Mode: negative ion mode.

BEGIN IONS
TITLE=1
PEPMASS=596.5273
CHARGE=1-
302.285 100
59.014 39 C2H3O2-
536.506 32 C34H66NO3- (loss of C2H4O2)
250.044 21
92.018 19
END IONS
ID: Best ion formula, uncertain: C36H70NO5-. RT = 973 s CE 40.

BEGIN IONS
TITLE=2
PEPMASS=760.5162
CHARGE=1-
78.960 100 O3P-
255.234 91 C16H31O2-
152.996 74 C3H6O5P-
673.480 63
407.301 43
188.838 40
END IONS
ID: Ion formula C40H75NO10P-; adduct and structure open. Class: Glycerophospholipids. RT = 993 s CE 40.

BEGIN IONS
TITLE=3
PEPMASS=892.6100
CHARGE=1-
327.234 100 C22H31O2-
818.573 94 C47H81NO8P- (loss of C3H6O2)
283.269 70
78.959 24
508.340 12
115.921 9
168.044 8 C4H11NO4P-
302.287 7
327.189 5
818.397 4
819.571 4
90.953 4
283.235 4
490.330 3
229.197 3 C17H25-
534.297 3
224.071 3
263.119 2
149.130 2
END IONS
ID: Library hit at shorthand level: PC 40:6 | C48H84NO8P | [M+CH3COO]-. Only the total of carbons and double bonds is known. Compound class: phosphatidylcholine. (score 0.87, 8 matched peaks). RT = 961 s CE 40.

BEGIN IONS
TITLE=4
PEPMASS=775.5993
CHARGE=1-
78.959 100 O3P-
715.577 67 C40H80N2O6P- (loss of C2H4O2)
302.277 47
302.318 27
281.248 23
168.044 18 C4H11NO4P-
232.098 15
352.035 15
705.909 15
214.773 14
END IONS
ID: [M+HCOO]- of SM 36:1;O2, C41H83N2O6P (rule-based lipid annotation). RT = 950 s CE 40.

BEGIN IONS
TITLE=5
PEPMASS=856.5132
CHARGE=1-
78.959 100 O3P-
856.509 64 C46H76NNaO10P- precursor
152.996 56
283.265 42 C18H35O2-
149.128 30
281.250 29 C18H33O2-
77.022 29
847.150 28
444.133 26 C21H26NaO7P-•
545.942 23
476.386 23
97.028 23 C3H6NaO2-
76.018 22
174.068 22 C11H10O2-•
81.898 22
129.901 21
END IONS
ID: Lipid PS 40:6 (C46H78NO10P, [M+Na-2H]-); chains and positions are not fixed. Another ion of the same compound would help confirm this. RT = 989 s CE 40.

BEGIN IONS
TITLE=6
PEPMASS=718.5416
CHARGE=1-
255.234 100 C16H31O2-
718.540 12 C39H77NO8P- precursor
78.959 7 O3P-
302.300 3
480.308 3
END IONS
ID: Ion formula C39H77NO8P-; adduct and structure open. Class: Glycerophospholipids. RT = 959 s CE 40.

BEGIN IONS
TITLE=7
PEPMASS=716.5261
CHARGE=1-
281.249 100 C18H33O2-
255.234 50 C16H31O2-
716.524 19 C39H75NO8P- precursor
78.959 9 O3P-
253.218 6 C16H29O2-
140.012 3
452.275 3
196.038 2
281.287 2
END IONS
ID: [M-H]- of PE 16:0_18:1, C39H76NO8P (rule-based lipid annotation). Double-bond positions are not determined. RT = 928 s CE 40.

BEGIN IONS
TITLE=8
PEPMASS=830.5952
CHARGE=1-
281.249 100 C18H33O2-
770.571 36 C43H81NO8P- (loss of C2H4O2)
150.987 20
315.165 19
END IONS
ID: Ion formula C45H85NO10P-; adduct and structure open. Class: Glycerophospholipids. RT = 992 s CE 40.

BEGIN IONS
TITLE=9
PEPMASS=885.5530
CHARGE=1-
885.552 100 C47H82O13P- precursor
78.959 58 O3P-
283.266 44 C18H35O2-
241.012 22 C6H10O8P-
152.996 17 C3H6O5P-
303.233 17 C20H31O2-
96.970 9 H2O4P-
223.002 8 C6H8O7P-
302.281 6
419.258 6 C21H40O6P-
149.121 5
410.486 5
66.950 4
END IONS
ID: phosphatidylinositol; PI 18:0_20:4; C47H83O13P; [M-H]-. Double-bond positions are not determined. RT = 996 s CE 40.

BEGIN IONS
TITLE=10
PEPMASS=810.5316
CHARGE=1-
283.266 100 C18H35O2-
78.959 61 O3P-
437.261 54
152.996 48 C3H6O5P-
435.222 44 C30H29NO2-•
END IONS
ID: Ion formula C44H77NO10P-; adduct and structure open. Class: Glycerophospholipids. RT = 996 s CE 40.

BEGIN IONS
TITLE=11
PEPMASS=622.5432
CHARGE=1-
562.522 100 C36H68NO3- (loss of C2H4O2)
59.014 72 C2H3O2-
308.296 34 C20H38NO-
302.282 14
265.255 11 C18H33O-
562.428 8
235.206 6
325.046 5
154.893 5
416.773 5
86.110 5
END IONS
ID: Ion formula C38H72NO5-; adduct and structure open. RT = 985 s CE 40.

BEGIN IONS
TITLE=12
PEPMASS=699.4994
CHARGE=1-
281.249 100 C18H33O2-
255.234 74 C16H31O2-
699.495 48 C39H72O8P- precursor
395.175 11
78.959 10 O3P-
455.143 7
639.394 5
122.986 5 C2H4O4P-
302.272 5
302.311 4
423.116 4
363.149 3
683.323 3
435.250 3
473.152 3
366.075 2
455.206 2
END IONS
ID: Likely formula C39H73O8P ([M-H]-, ion C39H72O8P-). Class: Glycerophospholipids. RT = 968 s CE 40.

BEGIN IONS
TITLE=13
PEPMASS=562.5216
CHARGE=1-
562.521 100 C36H68NO3- precursor
308.297 77 C20H38NO-
235.208 19 C16H27O-
265.255 19 C18H33O-
282.281 18 C18H36NO-
302.310 16
261.224 10
530.499 8
324.289 8
283.265 7 C18H35O2-
111.901 6
163.949 6
309.245 6 C19H33O3-
532.512 6 C35H66NO2- (loss of CH2O)
281.287 6
443.695 6
92.049 5
374.882 5
END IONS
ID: Likely formula C36H69NO3 ([M-H]-, ion C36H68NO3-). RT = 983 s CE 40.

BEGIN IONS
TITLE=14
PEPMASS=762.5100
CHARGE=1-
327.233 100 C22H31O2-
255.234 79 C16H31O2-
78.959 34 O3P-
283.243 32 C21H31-
762.506 22 C43H73NO8P- precursor
452.280 14 C21H43NO7P-
725.499 12
248.931 12
669.790 11
END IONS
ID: Lipid PE 38:6 (C43H74NO8P, [M-H]-); chains and positions are not fixed. RT = 976 s CE 40.

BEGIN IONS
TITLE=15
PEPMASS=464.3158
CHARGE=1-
464.316 100 C23H47NO6P- precursor
78.959 88 O3P-
196.039 26 C5H11NO5P-
267.270 24 C18H35O-
140.012 19 C2H7NO4P-
302.283 5
152.996 4 C3H6O5P-
304.823 3
65.024 3
END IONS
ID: Ion formula C23H47NO6P-; adduct and structure open. Class: Glycerophospholipids. RT = 923 s CE 40.

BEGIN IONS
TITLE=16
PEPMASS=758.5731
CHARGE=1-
281.249 100 C18H33O2-
255.234 83 C16H31O2-
115.921 26
758.572 21 C42H81NO8P- precursor
78.959 16 O3P-
130.945 11
116.921 6
295.264 5 C19H35O2-
269.250 4
182.060 4
645.947 3
182.889 3
426.241 3
END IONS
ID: Likely formula C42H82NO8P ([M-H]-, ion C42H81NO8P-). Class: Glycerophospholipids. RT = 974 s CE 40.

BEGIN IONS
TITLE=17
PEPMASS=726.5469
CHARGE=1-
281.250 100 C18H33O2-
726.546 22 C41H77NO7P- precursor
78.959 8 O3P-
462.298 4
196.042 3
282.976 3
182.037 2
END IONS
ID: Lipid PE O-36:3 (C41H78NO7P, [M-H]-); chains and positions are not fixed. RT = 1003 s CE 40.

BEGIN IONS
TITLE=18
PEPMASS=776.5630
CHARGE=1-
331.265 100 C22H35O2-
776.565 44 C45H79NO7P- precursor
78.959 16 O3P-
462.306 16
192.908 15
302.280 13
86.957 13
247.216 12
END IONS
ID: Likely formula C45H80NO7P ([M-H]-, ion C45H79NO7P-). Class: Glycerophospholipids. RT = 993 s CE 40.

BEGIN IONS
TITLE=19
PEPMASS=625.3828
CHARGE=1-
381.160 100 C16H29O8S-
363.150 33 C16H27O7S-
625.383 21 C31H61O8S2- precursor
365.129 8 C15H25O8S-
210.956 7 C4H3O8S-
212.936 3
END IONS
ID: Formula only (level 4): ion C31H61O8S2-; adduct uncertain. RT = 961 s CE 40.

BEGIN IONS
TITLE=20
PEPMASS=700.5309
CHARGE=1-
255.234 100 C16H31O2-
281.249 79 C18H33O2-
282.253 25
78.959 20 O3P-
256.237 19
302.301 11
125.001 7 C2H6O4P-
302.266 5
281.070 4
408.830 3
86.923 3
368.217 3
END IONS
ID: Likely formula C39H76NO7P ([M-H]-, ion C39H75NO7P-). Class: Glycerophospholipids. RT = 977 s CE 40.

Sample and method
Species: Mus musculus
MS platform: Thermo Q Exactive HF hybrid Orbitrap
This injection: material: anterior cingulate cortex; genotype: Shank3b knockout; treatment: KO; chromatography: Reversed phase; Thermo Hypersil GOLD aQ (100 x 2.1mm,1.9um); sample source: Anterior Cingulate Cortex
Dataset: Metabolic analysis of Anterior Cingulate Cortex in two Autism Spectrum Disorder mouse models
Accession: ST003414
